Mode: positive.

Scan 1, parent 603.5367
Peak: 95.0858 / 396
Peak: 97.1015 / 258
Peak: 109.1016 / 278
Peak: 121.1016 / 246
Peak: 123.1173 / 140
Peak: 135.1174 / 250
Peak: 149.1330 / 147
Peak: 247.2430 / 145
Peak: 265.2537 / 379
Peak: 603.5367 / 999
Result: Likely formula C39H72O5 ([M+H-H2O]+, ion C39H71O4+). Likely class: Glycerolipids. Confidence 0.96. RT = 25.3 min.
Peaks: 603.5367 precursor | 265.2537 C18H33O+ | 247.2430 C18H31+ | 149.1330 C11H17+ | 135.1174 C10H15+ | 123.1173 C9H15+ | 121.1016 C9H13+ | 109.1016 C8H13+ | 97.1015 C7H13+ | 95.0858 C7H11+

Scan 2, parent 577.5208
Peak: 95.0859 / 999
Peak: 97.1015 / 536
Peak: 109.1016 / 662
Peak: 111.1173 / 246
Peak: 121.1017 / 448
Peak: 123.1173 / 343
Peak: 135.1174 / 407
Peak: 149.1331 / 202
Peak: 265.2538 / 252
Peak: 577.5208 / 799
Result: The ion is C37H69O4+. Likely class: Glycerolipids. Confidence 1.00. RT = 25.4 min.
Peaks: 577.5208 precursor | 265.2538 C18H33O+ | 149.1331 C11H17+ | 135.1174 C10H15+ | 123.1173 C9H15+ | 121.1017 C9H13+ | 111.1173 C8H15+ | 109.1016 C8H13+ | 97.1015 C7H13+ | 95.0859 C7H11+

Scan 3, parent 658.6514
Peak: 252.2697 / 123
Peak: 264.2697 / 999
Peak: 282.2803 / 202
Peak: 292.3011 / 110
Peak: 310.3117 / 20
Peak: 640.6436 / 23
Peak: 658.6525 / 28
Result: Fragments are those of a ceramide. Mass fits Cer 18:1;O2/26:1, C44H85NO3, as [M+H-H2O]+. RT = 25.4 min.
Peaks: 658.6525 precursor | 292.3011 C20H38N+ | 282.2803 C18H36NO+ | 264.2697 C18H34N+ | 252.2697 C17H34N+

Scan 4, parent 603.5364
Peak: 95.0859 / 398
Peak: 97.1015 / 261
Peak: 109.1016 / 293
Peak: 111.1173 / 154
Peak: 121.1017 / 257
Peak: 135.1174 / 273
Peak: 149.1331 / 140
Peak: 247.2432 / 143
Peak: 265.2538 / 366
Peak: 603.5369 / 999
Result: Likely formula C39H72O5 ([M+H-H2O]+, ion C39H71O4+). Likely class: Glycerolipids. Confidence 0.96. RT = 25.5 min.
Peaks: 603.5369 precursor | 265.2538 C18H33O+ | 247.2432 C18H31+ | 149.1331 C11H17+ | 135.1174 C10H15+ | 121.1017 C9H13+ | 111.1173 C8H15+ | 109.1016 C8H13+ | 97.1015 C7H13+ | 95.0859 C7H11+

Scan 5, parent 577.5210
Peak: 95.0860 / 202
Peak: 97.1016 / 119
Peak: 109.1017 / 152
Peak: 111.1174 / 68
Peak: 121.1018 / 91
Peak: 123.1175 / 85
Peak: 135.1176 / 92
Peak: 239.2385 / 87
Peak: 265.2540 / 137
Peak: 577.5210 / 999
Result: The ion is C37H69O4+. Likely class: Glycerolipids. Confidence 1.00. RT = 25.6 min.
Peaks: 577.5210 precursor | 265.2540 C18H33O+ | 239.2385 C16H31O+ | 135.1176 C10H15+ | 123.1175 C9H15+ | 121.1018 C9H13+ | 111.1174 C8H15+ | 109.1017 C8H13+ | 97.1016 C7H13+ | 95.0860 C7H11+

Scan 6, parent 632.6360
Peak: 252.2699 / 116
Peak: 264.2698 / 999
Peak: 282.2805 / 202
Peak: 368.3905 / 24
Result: Level 3: Cer 18:1;O2/24:0 | C42H83NO3 | [M+H-H2O]+. RT = 25.6 min.
Peaks: 282.2805 C18H36NO+ | 264.2698 C18H34N+ | 252.2699 C17H34N+

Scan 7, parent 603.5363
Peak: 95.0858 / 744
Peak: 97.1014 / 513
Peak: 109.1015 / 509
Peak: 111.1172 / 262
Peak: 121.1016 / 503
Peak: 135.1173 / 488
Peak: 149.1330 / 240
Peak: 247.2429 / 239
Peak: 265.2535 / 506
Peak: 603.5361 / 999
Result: Likely formula C39H72O5 ([M+H-H2O]+, ion C39H71O4+). Confidence 0.96. RT = 25.6 min.
Peaks: 603.5361 precursor | 265.2535 C18H33O+ | 247.2429 C18H31+ | 149.1330 C11H17+ | 135.1173 C10H15+ | 121.1016 C9H13+ | 111.1172 C8H15+ | 109.1015 C8H13+ | 97.1014 C7H13+ | 95.0858 C7H11+

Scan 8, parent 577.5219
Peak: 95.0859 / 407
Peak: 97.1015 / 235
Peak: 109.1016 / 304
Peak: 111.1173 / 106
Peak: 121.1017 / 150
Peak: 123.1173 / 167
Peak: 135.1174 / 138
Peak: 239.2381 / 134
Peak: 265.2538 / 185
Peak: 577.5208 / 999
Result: The ion is C37H69O4+. Confidence 1.00. RT = 25.7 min.
Peaks: 577.5208 precursor | 265.2538 C18H33O+ | 239.2381 C16H31O+ | 135.1174 C10H15+ | 123.1173 C9H15+ | 121.1017 C9H13+ | 111.1173 C8H15+ | 109.1016 C8H13+ | 97.1015 C7H13+ | 95.0859 C7H11+

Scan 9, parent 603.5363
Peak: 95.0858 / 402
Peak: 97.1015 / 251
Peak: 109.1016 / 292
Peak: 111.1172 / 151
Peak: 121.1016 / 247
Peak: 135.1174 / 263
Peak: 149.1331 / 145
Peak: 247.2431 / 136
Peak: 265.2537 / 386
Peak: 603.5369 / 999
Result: Likely formula C39H72O5 ([M+H-H2O]+, ion C39H71O4+). Likely class: Glycerolipids. Confidence 0.96. RT = 25.8 min.
Peaks: 603.5369 precursor | 265.2537 C18H33O+ | 247.2431 C18H31+ | 149.1331 C11H17+ | 135.1174 C10H15+ | 121.1016 C9H13+ | 111.1172 C8H15+ | 109.1016 C8H13+ | 97.1015 C7H13+ | 95.0858 C7H11+

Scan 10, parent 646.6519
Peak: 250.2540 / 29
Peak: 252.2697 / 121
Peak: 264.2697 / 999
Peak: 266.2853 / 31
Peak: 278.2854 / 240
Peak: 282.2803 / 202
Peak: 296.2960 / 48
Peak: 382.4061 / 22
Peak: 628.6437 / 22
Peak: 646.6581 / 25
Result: Fragments are those of a ceramide. Mass fits Cer 18:1;O2/25:0, C43H85NO3, as [M+H-H2O]+. RT = 25.8 min.
Peaks: 646.6581 precursor | 296.2960 C19H38NO+ | 282.2803 C18H36NO+ | 278.2854 C19H36N+ | 264.2697 C18H34N+ | 252.2697 C17H34N+

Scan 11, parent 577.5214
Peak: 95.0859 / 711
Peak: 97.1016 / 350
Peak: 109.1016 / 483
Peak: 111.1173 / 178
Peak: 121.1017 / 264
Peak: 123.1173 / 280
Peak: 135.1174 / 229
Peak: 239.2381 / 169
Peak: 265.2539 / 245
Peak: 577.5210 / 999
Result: The ion is C37H69O4+. Likely class: Glycerolipids. Confidence 1.00. RT = 25.9 min.
Peaks: 577.5210 precursor | 265.2539 C18H33O+ | 239.2381 C16H31O+ | 135.1174 C10H15+ | 123.1173 C9H15+ | 121.1017 C9H13+ | 111.1173 C8H15+ | 109.1016 C8H13+ | 97.1016 C7H13+ | 95.0859 C7H11+

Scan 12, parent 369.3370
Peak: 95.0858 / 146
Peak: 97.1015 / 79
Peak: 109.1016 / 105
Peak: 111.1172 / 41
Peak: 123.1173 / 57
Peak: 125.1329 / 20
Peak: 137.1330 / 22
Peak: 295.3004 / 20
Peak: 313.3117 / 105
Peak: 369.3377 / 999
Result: The ion is C23H45O3+. Confidence 0.96. RT = 26.0 min.
Peaks: 369.3377 precursor | 313.3117 C20H41O2+ | 295.3004 C20H39O+ | 137.1330 C10H17+ | 125.1329 C9H17+ | 123.1173 C9H15+ | 111.1172 C8H15+ | 109.1016 C8H13+ | 97.1015 C7H13+ | 95.0858 C7H11+

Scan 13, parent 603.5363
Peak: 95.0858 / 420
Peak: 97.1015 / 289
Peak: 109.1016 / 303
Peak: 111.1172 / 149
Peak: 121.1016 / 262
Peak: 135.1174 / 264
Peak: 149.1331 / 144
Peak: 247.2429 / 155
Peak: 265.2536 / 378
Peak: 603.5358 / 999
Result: Likely formula C39H72O5 ([M+H-H2O]+, ion C39H71O4+). Likely class: Glycerolipids. Confidence 0.96. RT = 26.1 min.
Peaks: 603.5358 precursor | 265.2536 C18H33O+ | 247.2429 C18H31+ | 149.1331 C11H17+ | 135.1174 C10H15+ | 121.1016 C9H13+ | 111.1172 C8H15+ | 109.1016 C8H13+ | 97.1015 C7H13+ | 95.0858 C7H11+

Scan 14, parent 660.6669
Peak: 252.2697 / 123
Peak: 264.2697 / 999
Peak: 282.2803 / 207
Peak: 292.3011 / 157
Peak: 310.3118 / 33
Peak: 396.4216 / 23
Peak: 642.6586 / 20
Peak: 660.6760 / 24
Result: Cer 18:1;O2/26:0, C44H87NO3, [M+H-H2O]+; ceramide by its class-specific fragments. RT = 26.2 min.
Peaks: 292.3011 C20H38N+ | 282.2803 C18H36NO+ | 264.2697 C18H34N+ | 252.2697 C17H34N+

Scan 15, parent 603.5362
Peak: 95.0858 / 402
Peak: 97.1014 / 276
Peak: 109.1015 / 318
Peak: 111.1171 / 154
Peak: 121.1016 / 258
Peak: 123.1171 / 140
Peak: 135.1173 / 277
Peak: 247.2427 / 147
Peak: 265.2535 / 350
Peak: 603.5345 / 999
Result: Likely formula C39H72O5 ([M+H-H2O]+, ion C39H71O4+). Likely class: Glycerolipids. Confidence 0.96. RT = 26.3 min.
Peaks: 603.5345 precursor | 265.2535 C18H33O+ | 247.2427 C18H31+ | 135.1173 C10H15+ | 123.1171 C9H15+ | 121.1016 C9H13+ | 111.1171 C8H15+ | 109.1015 C8H13+ | 97.1014 C7H13+ | 95.0858 C7H11+

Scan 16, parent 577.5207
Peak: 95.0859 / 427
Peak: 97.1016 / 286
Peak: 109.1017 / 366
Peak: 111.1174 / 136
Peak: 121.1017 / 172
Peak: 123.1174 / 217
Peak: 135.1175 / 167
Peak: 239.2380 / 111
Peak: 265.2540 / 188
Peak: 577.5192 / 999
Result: The ion is C37H69O4+. Likely class: Glycerolipids. Confidence 1.00. RT = 26.4 min.
Peaks: 577.5192 precursor | 265.2540 C18H33O+ | 239.2380 C16H31O+ | 135.1175 C10H15+ | 123.1174 C9H15+ | 121.1017 C9H13+ | 111.1174 C8H15+ | 109.1017 C8H13+ | 97.1016 C7H13+ | 95.0859 C7H11+

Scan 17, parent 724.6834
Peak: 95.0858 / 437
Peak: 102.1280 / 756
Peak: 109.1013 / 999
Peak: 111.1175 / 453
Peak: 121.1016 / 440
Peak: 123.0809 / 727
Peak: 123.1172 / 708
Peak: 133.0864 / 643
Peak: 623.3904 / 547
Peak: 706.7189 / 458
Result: The ion is C45H90NO5+. Confidence 0.90. RT = 26.6 min.
Peaks: 123.1172 C9H15+ | 123.0809 C8H11O+ | 121.1016 C9H13+ | 111.1175 C8H15+ | 109.1013 C8H13+ | 95.0858 C7H11+

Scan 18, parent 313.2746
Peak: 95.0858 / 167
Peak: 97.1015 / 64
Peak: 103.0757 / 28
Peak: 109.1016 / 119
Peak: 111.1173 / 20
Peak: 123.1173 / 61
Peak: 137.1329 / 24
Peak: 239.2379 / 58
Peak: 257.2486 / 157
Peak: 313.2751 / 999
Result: The ion is C19H37O3+. Likely class: Glycerolipids. Confidence 1.00. RT = 26.6 min.
Peaks: 313.2751 precursor | 257.2486 C16H33O2+ | 239.2379 C16H31O+ | 137.1329 C10H17+ | 123.1173 C9H15+ | 111.1173 C8H15+ | 109.1016 C8H13+ | 103.0757 C5H11O2+ | 97.1015 C7H13+ | 95.0858 C7H11+

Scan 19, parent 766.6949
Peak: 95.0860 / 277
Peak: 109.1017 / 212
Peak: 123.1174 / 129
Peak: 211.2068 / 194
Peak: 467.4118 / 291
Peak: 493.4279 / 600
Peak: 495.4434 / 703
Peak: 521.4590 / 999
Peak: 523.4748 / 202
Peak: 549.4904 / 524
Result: triacylglycerol; TG 44:1; C47H88O6; [M+NH4]+. RT = 26.7 min.
Peaks: 549.4904 C35H65O4+ | 523.4748 C33H63O4+ | 521.4590 C33H61O4+ | 495.4434 C31H59O4+ | 493.4279 C31H57O4+ | 467.4118 C29H55O4+ | 211.2068 C14H27O+ | 123.1174 C9H15+ | 109.1017 C8H13+ | 95.0860 C7H11+

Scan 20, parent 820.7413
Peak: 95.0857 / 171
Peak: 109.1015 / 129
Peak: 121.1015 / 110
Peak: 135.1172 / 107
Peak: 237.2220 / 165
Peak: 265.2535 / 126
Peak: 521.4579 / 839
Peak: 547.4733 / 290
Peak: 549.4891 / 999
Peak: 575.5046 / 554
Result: [M+NH4]+ of TG 48:2, C51H94O6 (rule-based lipid annotation). RT = 27.2 min.
Peaks: 575.5046 C37H67O4+ | 549.4891 C35H65O4+ | 547.4733 C35H63O4+ | 521.4579 C33H61O4+ | 265.2535 C18H33O+ | 237.2220 C16H29O+ | 135.1172 C10H15+ | 121.1015 C9H13+ | 109.1015 C8H13+ | 95.0857 C7H11+

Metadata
Organism or sample type: Homo sapiens
MS platform: LTQ Orbitrap Velos
Preparation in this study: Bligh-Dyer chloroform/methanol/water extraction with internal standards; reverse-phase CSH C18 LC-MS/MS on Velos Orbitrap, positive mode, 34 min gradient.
Material: cells
Strain: HEK293T-ACE2
Treatment: mock infection
Time: 24 h
Study: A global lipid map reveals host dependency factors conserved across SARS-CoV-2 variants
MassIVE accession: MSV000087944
